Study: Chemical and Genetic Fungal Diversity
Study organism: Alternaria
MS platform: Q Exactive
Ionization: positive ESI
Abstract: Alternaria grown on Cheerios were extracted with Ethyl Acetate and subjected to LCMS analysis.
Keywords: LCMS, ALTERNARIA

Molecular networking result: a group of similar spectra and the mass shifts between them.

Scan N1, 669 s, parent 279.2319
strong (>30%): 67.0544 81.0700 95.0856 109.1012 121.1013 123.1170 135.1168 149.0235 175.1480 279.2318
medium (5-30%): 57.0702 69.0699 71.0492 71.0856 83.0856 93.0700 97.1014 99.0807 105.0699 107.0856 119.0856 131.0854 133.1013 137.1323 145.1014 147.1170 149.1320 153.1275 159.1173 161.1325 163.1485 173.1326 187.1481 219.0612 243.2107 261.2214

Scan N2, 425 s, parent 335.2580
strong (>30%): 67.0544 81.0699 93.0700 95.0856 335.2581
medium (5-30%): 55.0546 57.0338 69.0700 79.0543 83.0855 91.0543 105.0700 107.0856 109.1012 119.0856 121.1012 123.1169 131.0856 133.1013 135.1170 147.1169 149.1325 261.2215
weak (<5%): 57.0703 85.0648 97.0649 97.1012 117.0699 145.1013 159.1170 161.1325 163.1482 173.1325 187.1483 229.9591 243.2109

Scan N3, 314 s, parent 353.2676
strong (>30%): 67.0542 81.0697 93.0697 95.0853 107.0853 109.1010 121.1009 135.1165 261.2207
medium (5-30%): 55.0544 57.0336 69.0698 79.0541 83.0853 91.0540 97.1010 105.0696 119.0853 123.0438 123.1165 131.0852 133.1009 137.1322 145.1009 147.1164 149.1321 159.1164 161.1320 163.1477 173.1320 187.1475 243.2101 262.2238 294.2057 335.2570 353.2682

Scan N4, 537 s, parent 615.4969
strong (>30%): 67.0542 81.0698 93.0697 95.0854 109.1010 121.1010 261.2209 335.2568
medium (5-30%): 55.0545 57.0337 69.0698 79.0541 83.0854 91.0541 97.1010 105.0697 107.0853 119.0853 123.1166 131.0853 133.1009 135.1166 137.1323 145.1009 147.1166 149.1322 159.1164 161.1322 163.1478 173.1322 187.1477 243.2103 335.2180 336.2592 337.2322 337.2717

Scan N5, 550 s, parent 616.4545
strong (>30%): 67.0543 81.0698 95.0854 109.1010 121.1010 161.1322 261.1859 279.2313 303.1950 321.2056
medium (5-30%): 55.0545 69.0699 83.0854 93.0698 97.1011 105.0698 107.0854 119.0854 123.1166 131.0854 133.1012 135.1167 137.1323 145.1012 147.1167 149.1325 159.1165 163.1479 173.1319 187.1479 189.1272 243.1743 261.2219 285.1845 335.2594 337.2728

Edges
N3 - N2: 18.0096 (+H2O)
N4 - N3: 262.2293 (+C18H30O)
N3 - N1: 74.0357 (+C3H6O2)
N5 - N3: 263.1869 (+C16H25NO2)

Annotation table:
N3: Lipid MG 18:3 (C21H36O4, [M+H]+); chains and positions are not fixed.
N2: The ion is C21H35O3+. Confidence 1.00.
N4: The ion is C39H67O5+.
N1: The ion is C18H31O2+. Class: Fatty Acyls. May be an in-source fragment. Confidence 1.00.
N5: Ion C37H62NO6+, likely [M+NH4]+ of C37H58O6; structure open. Confidence 0.85.
